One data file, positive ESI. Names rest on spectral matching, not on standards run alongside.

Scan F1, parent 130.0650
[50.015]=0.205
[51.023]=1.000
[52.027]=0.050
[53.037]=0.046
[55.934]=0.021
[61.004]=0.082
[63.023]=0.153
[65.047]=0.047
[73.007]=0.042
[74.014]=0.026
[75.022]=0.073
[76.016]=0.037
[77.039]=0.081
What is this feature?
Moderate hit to Quinoline, c1ccc2ncccc2c1; C9H7N as [M+H]+. The formula is firmer than the structure. Belongs to Organoheterocyclic compounds / Quinolines and derivatives. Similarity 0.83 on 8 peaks. It comes off at 48 s.
Peak formulas, by exact mass: 51.023: C4H3+ (loss of C5H5N); 63.023: C5H3+ (loss of C4H5N); 77.039: C6H5+ (loss of C3H3N)

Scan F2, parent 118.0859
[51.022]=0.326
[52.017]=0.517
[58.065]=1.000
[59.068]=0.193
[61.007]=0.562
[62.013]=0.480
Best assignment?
Ion formula C5H12NO2+; adduct and structure open. It comes off at 48 s.
Peak formulas, by exact mass: 51.022: C4H3+ (loss of CH9NO2); 52.017: C3H2N+ (loss of C2H10O2); 58.065: C3H8N+ (loss of C2H4O2)

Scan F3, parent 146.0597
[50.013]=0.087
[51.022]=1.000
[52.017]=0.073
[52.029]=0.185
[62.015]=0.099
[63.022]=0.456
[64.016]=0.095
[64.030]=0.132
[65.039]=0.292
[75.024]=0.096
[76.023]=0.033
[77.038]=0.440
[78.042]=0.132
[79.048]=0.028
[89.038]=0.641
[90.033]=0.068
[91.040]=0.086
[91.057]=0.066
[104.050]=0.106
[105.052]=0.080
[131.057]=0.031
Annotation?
Ion formula C9H8NO+; adduct and structure open. It comes off at 85 s.
Peak formulas, by exact mass: 51.022: C4H3+ (loss of C5H5NO); 52.017: C3H2N+ (loss of C6H6O); 63.022: C5H3+ (loss of C4H5NO); 65.039: C5H5+ (loss of C4H3NO); 77.038: C6H5+ (loss of C3H3NO); 89.038: C7H5+ (loss of C2H3NO); 90.033: C6H4N+ (loss of C3H4O); 104.050: C7H6N+ (loss of C2H2O)

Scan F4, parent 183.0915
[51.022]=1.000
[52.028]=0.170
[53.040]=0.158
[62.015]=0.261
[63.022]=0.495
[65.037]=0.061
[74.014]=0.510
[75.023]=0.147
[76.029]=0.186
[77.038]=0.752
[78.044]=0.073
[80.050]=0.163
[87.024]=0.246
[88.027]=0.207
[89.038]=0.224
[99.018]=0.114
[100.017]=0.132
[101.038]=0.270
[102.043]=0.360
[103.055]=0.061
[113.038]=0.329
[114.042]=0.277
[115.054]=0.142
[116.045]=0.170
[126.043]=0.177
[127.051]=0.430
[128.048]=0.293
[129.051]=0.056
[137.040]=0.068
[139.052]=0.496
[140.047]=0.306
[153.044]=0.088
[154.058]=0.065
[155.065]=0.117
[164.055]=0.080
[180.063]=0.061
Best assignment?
Likely formula C12H10N2 ([M+H]+, ion C12H11N2+). It comes off at 101 s.
Peak formulas, by exact mass: 51.022: C4H3+; 63.022: C5H3+; 65.037: C5H5+; 77.038: C6H5+; 80.050: C5H6N+; 89.038: C7H5+ (loss of C5H6N2); 101.038: C8H5+ (loss of C4H6N2); 103.055: C8H7+ (loss of C4H4N2); 113.038: C9H5+ (loss of C3H6N2); 115.054: C9H7+ (loss of C3H4N2); 128.048: C9H6N+ (loss of C3H5N); 139.052: C11H7+ (loss of CH4N2)
Chance of each structure for C12H10N2 [M+H]+: 5,10-dihydrophenazine, c1ccc2c(c1)Nc1ccccc1N2 (7%); 9H-carbazol-3-amine, Nc1ccc2[nH]c3ccccc3c2c1 (5%); something else (88%)

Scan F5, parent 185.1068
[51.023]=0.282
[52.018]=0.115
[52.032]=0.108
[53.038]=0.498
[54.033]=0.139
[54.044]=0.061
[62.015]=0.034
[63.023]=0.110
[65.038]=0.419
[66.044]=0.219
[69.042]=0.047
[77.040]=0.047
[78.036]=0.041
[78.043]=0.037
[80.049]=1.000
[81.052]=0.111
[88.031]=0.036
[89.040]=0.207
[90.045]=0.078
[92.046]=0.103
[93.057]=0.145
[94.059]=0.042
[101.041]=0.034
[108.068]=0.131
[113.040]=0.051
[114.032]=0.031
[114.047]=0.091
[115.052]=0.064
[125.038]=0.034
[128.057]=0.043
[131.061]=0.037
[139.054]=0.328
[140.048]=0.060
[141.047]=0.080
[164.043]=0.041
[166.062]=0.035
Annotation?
Likely formula C12H12N2 ([M+H]+, ion C12H13N2+). It comes off at 108 s.
Peak formulas, by exact mass: 51.023: C4H3+; 52.018: C3H2N+; 53.038: C4H5+; 54.033: C3H4N+; 63.023: C5H3+; 65.038: C5H5+; 77.040: C6H5+; 80.049: C5H6N+; 113.040: C9H5+ (loss of C3H8N2); 139.054: C11H7+ (loss of CH6N2); 140.048: C10H6N+ (loss of C2H7N)

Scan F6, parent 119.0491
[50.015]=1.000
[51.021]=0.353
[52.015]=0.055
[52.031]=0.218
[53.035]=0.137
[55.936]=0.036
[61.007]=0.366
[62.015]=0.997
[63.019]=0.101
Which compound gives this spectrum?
Ion formula C8H7O+; adduct and structure open. It comes off at 132 s.
Peak formulas, by exact mass: 51.021: C4H3+ (loss of C4H4O)

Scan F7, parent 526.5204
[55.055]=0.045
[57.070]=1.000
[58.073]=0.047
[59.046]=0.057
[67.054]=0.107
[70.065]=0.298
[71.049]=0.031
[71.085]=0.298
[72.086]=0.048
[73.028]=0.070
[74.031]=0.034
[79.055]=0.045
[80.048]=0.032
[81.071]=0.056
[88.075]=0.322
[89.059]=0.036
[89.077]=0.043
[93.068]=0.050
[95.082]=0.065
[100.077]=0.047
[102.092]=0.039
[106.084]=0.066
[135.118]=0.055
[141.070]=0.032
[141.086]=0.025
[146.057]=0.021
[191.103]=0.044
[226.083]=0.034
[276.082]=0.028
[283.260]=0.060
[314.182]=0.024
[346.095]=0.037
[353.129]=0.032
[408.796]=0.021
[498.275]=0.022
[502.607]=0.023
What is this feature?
Ion formula C33H68NO3+; adduct and structure open. It comes off at 146 s.
Peak formulas, by exact mass: 55.055: C4H7+; 57.070: C4H9+; 67.054: C5H7+; 71.085: C5H11+; 73.028: C3H5O2+; 79.055: C6H7+; 81.071: C6H9+; 283.260: C18H35O2+

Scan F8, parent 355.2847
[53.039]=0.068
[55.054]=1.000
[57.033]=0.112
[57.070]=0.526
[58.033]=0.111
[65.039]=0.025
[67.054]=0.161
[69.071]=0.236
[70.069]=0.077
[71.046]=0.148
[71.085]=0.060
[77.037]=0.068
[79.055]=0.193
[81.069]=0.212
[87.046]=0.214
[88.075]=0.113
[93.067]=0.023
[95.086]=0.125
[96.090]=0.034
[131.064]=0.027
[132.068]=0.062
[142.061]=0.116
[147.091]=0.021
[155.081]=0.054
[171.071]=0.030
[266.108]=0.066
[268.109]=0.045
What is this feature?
Ion formula C21H39O4+; adduct and structure open. It comes off at 147 s.
Peak formulas, by exact mass: 53.039: C4H5+; 55.054: C4H7+; 57.033: C3H5O+; 57.070: C4H9+; 67.054: C5H7+; 69.071: C5H9+; 71.085: C5H11+; 77.037: C6H5+; 79.055: C6H7+; 81.069: C6H9+; 95.086: C7H11+

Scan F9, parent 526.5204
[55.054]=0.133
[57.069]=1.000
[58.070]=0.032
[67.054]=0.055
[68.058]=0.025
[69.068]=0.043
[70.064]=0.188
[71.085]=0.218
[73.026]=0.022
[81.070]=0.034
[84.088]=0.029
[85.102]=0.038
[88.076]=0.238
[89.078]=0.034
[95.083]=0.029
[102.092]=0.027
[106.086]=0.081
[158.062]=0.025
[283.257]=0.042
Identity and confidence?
Ion formula C33H68NO3+; adduct and structure open. It comes off at 173 s.
Peak formulas, by exact mass: 55.054: C4H7+; 57.069: C4H9+; 67.054: C5H7+; 69.068: C5H9+; 71.085: C5H11+

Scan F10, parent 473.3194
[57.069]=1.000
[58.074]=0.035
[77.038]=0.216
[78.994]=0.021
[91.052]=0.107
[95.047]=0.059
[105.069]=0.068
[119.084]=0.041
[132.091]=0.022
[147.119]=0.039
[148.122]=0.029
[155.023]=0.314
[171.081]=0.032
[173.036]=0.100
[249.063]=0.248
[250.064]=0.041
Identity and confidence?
Ion formula C29H46O3P+; adduct and structure open. Likely class: Benzene and substituted derivatives. It comes off at 186 s.
Peak formulas, by exact mass: 57.069: C4H9+; 77.038: C6H5+; 105.069: C8H9+; 119.084: C9H11+; 173.036: C7H10O3P+

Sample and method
Organism: Antarctic bacteria
Instrument: Agilent QTOF
Study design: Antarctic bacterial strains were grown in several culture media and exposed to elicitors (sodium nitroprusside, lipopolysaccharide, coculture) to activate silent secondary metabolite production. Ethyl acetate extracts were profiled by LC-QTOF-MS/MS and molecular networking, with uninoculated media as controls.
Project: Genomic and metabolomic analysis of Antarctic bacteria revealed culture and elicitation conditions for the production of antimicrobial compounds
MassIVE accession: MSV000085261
